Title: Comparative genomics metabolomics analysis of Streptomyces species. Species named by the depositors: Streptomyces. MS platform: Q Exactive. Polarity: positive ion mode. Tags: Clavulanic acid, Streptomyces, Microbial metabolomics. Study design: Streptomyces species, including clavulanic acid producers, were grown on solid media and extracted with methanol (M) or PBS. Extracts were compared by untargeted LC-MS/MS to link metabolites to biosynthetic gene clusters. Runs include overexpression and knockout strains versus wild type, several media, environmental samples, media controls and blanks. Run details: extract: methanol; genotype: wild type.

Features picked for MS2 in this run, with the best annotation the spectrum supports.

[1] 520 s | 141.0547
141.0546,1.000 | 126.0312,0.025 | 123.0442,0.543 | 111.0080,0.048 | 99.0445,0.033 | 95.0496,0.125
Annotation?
Assigned ions: 123.0442 C7H7O2+, 111.0080 C5H3O3+, 99.0445 C5H7O2+, 95.0496 C6H7O+. Likely formula C7H8O3 ([M+H]+, ion C7H9O3+).

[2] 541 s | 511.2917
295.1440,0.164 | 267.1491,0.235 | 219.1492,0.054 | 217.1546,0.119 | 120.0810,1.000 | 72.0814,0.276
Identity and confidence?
Peaks explained: 120.0810 C8H10N+, 72.0814 C4H10N+. Likely formula C28H38N4O5 ([M+H]+, ion C28H39N4O5+). Class: Polypeptides.
Chance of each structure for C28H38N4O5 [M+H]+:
0.20 CC(C)C(NC(=O)C(NC(=O)C(Cc1ccccc1)NC(=O)C(N)Cc1ccccc1)C(C)C)C(=O)O (in silico)
0.04 Bilaid A, CC(C)C(NC(=O)C(N)Cc1ccccc1)C(=O)NC(C(=O)NC(Cc1ccccc1)C(=O)O)C(C)C
0.76 none of these

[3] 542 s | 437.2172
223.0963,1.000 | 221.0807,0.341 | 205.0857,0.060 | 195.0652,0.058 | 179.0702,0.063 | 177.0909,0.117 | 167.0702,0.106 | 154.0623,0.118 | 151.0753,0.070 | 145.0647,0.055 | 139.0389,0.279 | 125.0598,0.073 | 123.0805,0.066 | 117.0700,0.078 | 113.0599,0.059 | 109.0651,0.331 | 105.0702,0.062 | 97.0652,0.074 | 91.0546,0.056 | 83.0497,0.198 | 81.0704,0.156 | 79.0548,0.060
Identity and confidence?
Assigned ions: 223.0963 C12H15O4+, 221.0807 C12H13O4+, 139.0389 C7H7O3+, 109.0651 C7H9O+, 83.0497 C5H7O+, 81.0704 C6H9+. Likely formula C23H32O8 ([M+H]+, ion C23H33O8+).
Chance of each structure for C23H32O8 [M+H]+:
0.38 10,11-dihydroxy-citreoviridin, COc1cc(=O)oc(C=CC=CC(O)C(O)C(C)=CC2(C)OC(C)C(C)(O)C2O)c1C
0.08 CCC1OC2(C)C(O)C(CC(O)C=CC=Cc3oc(=O)cc(OC)c3C)OC1(C)C2O
0.54 none of these

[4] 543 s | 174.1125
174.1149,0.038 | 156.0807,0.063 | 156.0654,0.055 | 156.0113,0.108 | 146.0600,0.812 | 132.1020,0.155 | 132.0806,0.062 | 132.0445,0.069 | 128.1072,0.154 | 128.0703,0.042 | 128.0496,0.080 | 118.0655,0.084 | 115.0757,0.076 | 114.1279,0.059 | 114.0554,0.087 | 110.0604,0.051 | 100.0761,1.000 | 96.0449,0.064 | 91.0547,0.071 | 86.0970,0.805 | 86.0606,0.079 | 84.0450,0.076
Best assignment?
Fragments: 100.0761 C5H10NO+, 86.0970 C5H12N+. Likely formula C8H15NO3 ([M+H]+, ion C8H16NO3+).

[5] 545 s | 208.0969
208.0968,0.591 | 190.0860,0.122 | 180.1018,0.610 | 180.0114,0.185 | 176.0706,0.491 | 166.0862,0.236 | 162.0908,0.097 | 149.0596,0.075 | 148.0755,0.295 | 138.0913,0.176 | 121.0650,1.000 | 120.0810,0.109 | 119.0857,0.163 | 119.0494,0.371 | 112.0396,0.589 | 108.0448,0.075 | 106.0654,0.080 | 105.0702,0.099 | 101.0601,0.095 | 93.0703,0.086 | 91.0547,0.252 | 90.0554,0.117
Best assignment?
Fragments: 180.1018 C10H14NO2+, 176.0706 C10H10NO2+, 148.0755 C9H10NO+, 121.0650 C8H9O+, 119.0494 C8H7O+, 112.0396 C5H6NO2+. Composition C11H14NO3+; not identified further.

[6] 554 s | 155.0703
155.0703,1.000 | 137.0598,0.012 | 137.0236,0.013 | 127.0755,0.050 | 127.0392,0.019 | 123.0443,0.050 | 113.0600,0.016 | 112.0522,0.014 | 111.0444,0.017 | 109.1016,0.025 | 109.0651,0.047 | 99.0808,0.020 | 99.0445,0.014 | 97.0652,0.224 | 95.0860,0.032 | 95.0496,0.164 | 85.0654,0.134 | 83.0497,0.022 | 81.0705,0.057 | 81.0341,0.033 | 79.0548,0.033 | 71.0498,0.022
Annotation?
Peaks explained: 97.0652 C6H9O+, 95.0496 C6H7O+, 85.0654 C5H9O+. Composition C8H11O3+; not identified further.

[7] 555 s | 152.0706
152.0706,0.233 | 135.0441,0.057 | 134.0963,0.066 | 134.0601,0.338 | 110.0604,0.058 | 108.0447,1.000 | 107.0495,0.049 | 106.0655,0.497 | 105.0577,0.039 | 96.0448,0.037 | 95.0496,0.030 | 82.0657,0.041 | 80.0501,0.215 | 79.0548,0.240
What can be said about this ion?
Peaks explained: 134.0601 C8H8NO+, 108.0447 C6H6NO+, 106.0655 C7H8N+, 79.0548 C6H7+. Composition C8H10NO2+; not identified further.
Chance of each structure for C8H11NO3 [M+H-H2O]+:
0.40 1-(2-hydroxyethyl)-5-(hydroxymethyl)pyrrole-2-carbaldehyde, O=Cc1ccc(CO)n1CCO
0.60 none of these

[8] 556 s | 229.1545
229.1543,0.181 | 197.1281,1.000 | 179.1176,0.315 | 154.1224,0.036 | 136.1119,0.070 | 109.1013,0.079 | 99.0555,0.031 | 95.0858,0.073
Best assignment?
Fragments: 197.1281 C10H17N2O2+, 179.1176 C10H15N2O+, 109.1013 C8H13+, 95.0858 C7H11+. Likely formula C11H20N2O3 ([M+H]+, ion C11H21N2O3+). Class: Fatty Acyls.
Chance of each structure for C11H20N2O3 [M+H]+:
0.46 Desthiobiotin methyl ester, COC(=O)CCCCCC1NC(=O)NC1C
0.54 none of these

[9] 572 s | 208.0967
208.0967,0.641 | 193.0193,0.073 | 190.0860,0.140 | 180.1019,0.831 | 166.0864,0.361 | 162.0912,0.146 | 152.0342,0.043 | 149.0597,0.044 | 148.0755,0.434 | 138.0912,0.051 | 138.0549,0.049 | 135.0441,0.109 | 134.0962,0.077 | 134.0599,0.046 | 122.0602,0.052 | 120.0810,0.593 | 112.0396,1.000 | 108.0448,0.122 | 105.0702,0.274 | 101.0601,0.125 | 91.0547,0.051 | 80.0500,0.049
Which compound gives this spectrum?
Fragment formulas: 180.1019 C10H14NO2+, 112.0396 C5H6NO2+. Composition C11H14NO3+; not identified further.

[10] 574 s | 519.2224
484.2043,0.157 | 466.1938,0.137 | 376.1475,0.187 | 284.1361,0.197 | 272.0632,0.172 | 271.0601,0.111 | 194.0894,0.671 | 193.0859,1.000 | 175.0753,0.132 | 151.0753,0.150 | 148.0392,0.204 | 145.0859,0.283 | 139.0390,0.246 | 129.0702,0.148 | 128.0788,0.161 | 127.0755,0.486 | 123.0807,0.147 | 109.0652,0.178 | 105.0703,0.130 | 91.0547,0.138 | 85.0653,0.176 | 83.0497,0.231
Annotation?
Composition C27H35O10+; not identified further. Another ion of the same compound would help confirm this.

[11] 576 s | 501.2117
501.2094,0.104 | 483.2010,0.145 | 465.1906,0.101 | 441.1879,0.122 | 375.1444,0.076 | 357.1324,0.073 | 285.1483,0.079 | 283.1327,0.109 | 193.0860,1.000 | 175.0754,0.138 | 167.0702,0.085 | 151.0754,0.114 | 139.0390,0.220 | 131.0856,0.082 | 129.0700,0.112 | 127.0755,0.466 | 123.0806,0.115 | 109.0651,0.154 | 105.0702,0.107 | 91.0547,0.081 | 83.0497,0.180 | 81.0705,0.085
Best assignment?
Peaks explained: 193.0860 C11H13O3+, 139.0390 C7H7O3+, 127.0755 C7H11O2+. Composition C27H33O9+; not identified further.

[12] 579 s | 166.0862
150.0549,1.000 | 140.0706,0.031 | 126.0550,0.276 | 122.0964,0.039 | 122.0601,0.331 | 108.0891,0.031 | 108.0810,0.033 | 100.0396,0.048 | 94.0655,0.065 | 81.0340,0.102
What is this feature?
Peaks explained: 150.0549 C8H8NO2+, 126.0550 C6H8NO2+, 122.0601 C7H8NO+, 100.0396 C4H6NO2+, 94.0655 C6H8N+, 81.0340 C5H5O+. Composition C9H12NO2+; not identified further.
